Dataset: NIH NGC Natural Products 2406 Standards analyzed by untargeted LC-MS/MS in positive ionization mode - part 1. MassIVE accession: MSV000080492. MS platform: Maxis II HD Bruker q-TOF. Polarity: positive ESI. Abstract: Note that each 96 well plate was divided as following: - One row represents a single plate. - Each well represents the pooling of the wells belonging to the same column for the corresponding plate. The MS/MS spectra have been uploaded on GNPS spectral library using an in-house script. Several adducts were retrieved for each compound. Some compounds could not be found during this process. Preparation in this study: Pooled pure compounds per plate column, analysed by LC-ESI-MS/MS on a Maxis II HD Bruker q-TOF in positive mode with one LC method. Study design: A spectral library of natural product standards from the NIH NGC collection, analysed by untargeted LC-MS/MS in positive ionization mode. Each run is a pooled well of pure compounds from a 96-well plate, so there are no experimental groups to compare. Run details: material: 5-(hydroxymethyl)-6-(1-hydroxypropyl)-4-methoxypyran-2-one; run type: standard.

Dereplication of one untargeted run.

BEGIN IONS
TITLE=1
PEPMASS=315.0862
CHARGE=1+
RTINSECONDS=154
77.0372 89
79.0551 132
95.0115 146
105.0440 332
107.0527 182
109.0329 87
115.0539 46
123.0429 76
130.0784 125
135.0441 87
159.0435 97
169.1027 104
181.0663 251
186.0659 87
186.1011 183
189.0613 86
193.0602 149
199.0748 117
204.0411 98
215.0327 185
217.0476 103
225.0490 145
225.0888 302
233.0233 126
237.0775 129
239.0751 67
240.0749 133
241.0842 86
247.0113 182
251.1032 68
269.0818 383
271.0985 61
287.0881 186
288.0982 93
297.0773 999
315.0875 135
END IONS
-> Ion formula C17H15O6+; adduct and structure open. Estimated probability 0.93.
Annotated peaks: m/z 77.0372 C6H5+; m/z 79.0551 C6H7+; m/z 95.0115 C5H3O2+; m/z 115.0539 C9H7+; m/z 123.0429 C7H7O2+; m/z 135.0441 C8H7O2+; m/z 159.0435 C10H7O2+; m/z 169.1027 C13H13+; m/z 181.0663 C13H9O+; m/z 199.0748 C13H11O2+; m/z 215.0327 C12H7O4+; m/z 217.0476 C12H9O4+ (C5H6O2 lost); m/z 225.0888 C15H13O2+ (C2H2O4 lost); m/z 241.0842 C15H13O3+ (C2H2O3 lost); m/z 269.0818 C16H13O4+ (CH2O2 lost); m/z 271.0985 C16H15O4+ (CO2 lost); m/z 287.0881 C16H15O5+ (CO lost); m/z 297.0773 C17H13O5+ (H2O lost); m/z 315.0875 C17H15O6+ precursor
Ranked candidates for C17H14O6 [M+H]+: Aflatoxicol B, COc1cc2c(c3oc(=O)c4c(c13)CCC4O)C1C=COC1O2 (0.14); other (0.86)

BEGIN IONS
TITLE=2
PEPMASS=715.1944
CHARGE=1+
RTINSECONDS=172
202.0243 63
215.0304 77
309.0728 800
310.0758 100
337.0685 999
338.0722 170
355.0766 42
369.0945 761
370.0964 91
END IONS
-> Ion formula C36H36NaO14+; adduct and structure open. Estimated probability 0.98.
Annotated peaks: m/z 215.0304 C10H8NaO4+

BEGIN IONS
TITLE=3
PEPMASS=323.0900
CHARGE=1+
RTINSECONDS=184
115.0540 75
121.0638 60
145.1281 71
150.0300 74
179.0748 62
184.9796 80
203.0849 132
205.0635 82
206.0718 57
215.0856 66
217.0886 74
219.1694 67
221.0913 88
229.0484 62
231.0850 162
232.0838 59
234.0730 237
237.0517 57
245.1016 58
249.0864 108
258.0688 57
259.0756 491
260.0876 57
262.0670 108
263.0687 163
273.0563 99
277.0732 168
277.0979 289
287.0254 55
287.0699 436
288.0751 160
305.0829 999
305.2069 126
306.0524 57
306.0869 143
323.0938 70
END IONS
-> C19H15O5+; most likely C19H14O5 as [M+H]+. No structure assigned. Estimated probability 0.92.
Annotated peaks: m/z 115.0540 C9H7+; m/z 121.0638 C8H9O+; m/z 203.0849 C16H11+; m/z 205.0635 C15H9O+; m/z 215.0856 C17H11+; m/z 229.0484 C13H9O4+ (C6H6O lost); m/z 259.0756 C18H11O2+ (CH2O2 + H2O lost); m/z 263.0687 C17H11O3+ (C2H4O2 lost); m/z 287.0699 C19H11O3+ (2 H2O lost); m/z 305.0829 C19H13O4+ (H2O lost); m/z 323.0938 C19H15O5+ precursor
Ranked candidates for C19H14O5 [M+H]+: Tetrangomycin, CC1(O)CC(=O)c2c(ccc3c2C(=O)c2cccc(O)c2C3=O)C1 (0.23); O=C1c2ccc3c(c2C(=O)c2cccc(O)c21)C(=O)CC(CO)C3 (0.05); other (0.72)

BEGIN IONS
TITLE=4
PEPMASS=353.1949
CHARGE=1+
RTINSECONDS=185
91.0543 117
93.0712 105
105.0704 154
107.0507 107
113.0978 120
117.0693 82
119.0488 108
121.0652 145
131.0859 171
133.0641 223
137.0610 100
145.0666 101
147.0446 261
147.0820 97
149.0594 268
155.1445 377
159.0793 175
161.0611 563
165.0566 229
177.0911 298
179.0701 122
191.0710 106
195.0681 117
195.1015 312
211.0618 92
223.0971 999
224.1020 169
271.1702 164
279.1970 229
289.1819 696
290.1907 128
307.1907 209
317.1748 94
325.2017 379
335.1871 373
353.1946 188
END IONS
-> Ion formula C19H29O6+; adduct and structure open. Estimated probability 0.98.
Annotated peaks: m/z 91.0543 C7H7+; m/z 93.0712 C7H9+; m/z 105.0704 C8H9+; m/z 107.0507 C7H7O+; m/z 113.0978 C7H13O+; m/z 117.0693 C9H9+; m/z 119.0488 C8H7O+; m/z 121.0652 C8H9O+; m/z 131.0859 C10H11+; m/z 133.0641 C9H9O+; m/z 137.0610 C8H9O2+; m/z 145.0666 C10H9O+; m/z 147.0446 C9H7O2+; m/z 147.0820 C10H11O+; m/z 149.0594 C9H9O2+; m/z 155.1445 C10H19O+; m/z 159.0793 C11H11O+; m/z 161.0611 C10H9O2+; m/z 177.0911 C11H13O2+; m/z 179.0701 C10H11O3+; m/z 191.0710 C11H11O3+; m/z 195.1015 C11H15O3+; m/z 211.0618 C10H11O5+; m/z 223.0971 C12H15O4+; m/z 271.1702 C18H23O2+ (CH6O4 lost); m/z 279.1970 C17H27O3+ (C2H2O3 lost); m/z 289.1819 C18H25O3+ (CH2O2 + H2O lost); m/z 307.1907 C18H27O4+ (CH2O2 lost); m/z 317.1748 C19H25O4+ (2 H2O lost); m/z 325.2017 C18H29O5+ (CO lost); m/z 335.1871 C19H27O5+ (H2O lost); m/z 353.1946 C19H29O6+ precursor

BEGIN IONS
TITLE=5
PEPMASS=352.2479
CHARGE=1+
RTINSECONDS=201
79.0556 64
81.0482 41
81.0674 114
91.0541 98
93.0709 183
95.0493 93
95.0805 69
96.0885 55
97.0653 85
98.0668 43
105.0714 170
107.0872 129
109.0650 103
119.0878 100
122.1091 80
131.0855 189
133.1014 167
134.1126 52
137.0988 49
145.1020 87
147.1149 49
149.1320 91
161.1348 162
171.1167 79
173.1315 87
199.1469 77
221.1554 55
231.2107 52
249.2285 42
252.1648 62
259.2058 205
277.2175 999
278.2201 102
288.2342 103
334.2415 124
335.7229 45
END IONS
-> Ion formula C20H34NO4+; adduct and structure open. Class: Carboxylic acids and derivatives. Estimated probability 0.97.
Annotated peaks: m/z 79.0556 C6H7+; m/z 91.0541 C7H7+; m/z 93.0709 C7H9+; m/z 95.0493 C6H7O+; m/z 97.0653 C6H9O+; m/z 105.0714 C8H9+; m/z 107.0872 C8H11+; m/z 109.0650 C7H9O+; m/z 131.0855 C10H11+; m/z 133.1014 C10H13+; m/z 145.1020 C11H13+; m/z 149.1320 C11H17+; m/z 171.1167 C13H15+; m/z 173.1315 C13H17+; m/z 221.1554 C14H21O2+; m/z 231.2107 C17H27+; m/z 259.2058 C18H27O+ (C2H7NO3 lost); m/z 277.2175 C18H29O2+ (C2H5NO2 lost); m/z 288.2342 C19H30NO+ (CH2O2 + H2O lost); m/z 334.2415 C20H32NO3+ (H2O lost)

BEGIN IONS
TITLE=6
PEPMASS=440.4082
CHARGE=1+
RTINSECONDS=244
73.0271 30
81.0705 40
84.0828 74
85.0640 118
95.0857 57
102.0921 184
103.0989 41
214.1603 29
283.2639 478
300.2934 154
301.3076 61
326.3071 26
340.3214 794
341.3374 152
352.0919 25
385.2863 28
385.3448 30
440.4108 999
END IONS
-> C27H54NO3+; most likely C27H53NO3 as [M+H]+. No structure assigned. Estimated probability 0.94.
Annotated peaks: m/z 81.0705 C6H9+; m/z 85.0640 C5H9O+; m/z 95.0857 C7H11+; m/z 102.0921 C5H12NO+; m/z 283.2639 C18H35O2+; m/z 301.3076 C19H41O2+; m/z 340.3214 C21H42NO2+; m/z 341.3374 C22H45O2+ (C5H9NO lost); m/z 440.4108 C27H54NO3+ precursor
Ranked candidates for C27H53NO3 [M+H]+: CCCCCCCCCCCCCCCC(=O)OCCN1C(C)(C)CC(O)CC1(C)C (in silico) (0.20); other (0.80)

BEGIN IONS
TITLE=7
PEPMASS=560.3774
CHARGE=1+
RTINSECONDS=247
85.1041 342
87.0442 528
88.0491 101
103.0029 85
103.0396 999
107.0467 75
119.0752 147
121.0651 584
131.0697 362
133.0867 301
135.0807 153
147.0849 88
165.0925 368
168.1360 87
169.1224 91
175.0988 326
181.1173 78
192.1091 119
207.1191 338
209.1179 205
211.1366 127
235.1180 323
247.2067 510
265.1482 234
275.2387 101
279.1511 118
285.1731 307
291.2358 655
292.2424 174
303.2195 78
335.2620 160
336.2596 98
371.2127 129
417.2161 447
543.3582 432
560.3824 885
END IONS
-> Ion formula C29H54NO9+; adduct and structure open. Estimated probability 0.97.
Annotated peaks: m/z 87.0442 C4H7O2+; m/z 103.0029 C3H3O4+; m/z 103.0396 C4H7O3+; m/z 121.0651 C8H9O+; m/z 131.0697 C6H11O3+; m/z 133.0867 C6H13O3+; m/z 135.0807 C9H11O+; m/z 165.0925 C10H13O2+; m/z 169.1224 C10H17O2+; m/z 207.1191 C16H15+; m/z 209.1179 C12H17O3+; m/z 235.1180 C10H19O6+; m/z 247.2067 C17H27O+; m/z 275.2387 C19H31O+; m/z 335.2620 C21H35O3+; m/z 417.2161 C20H33O9+; m/z 543.3582 C29H51O9+ (NH3 lost); m/z 560.3824 C29H54NO9+ precursor
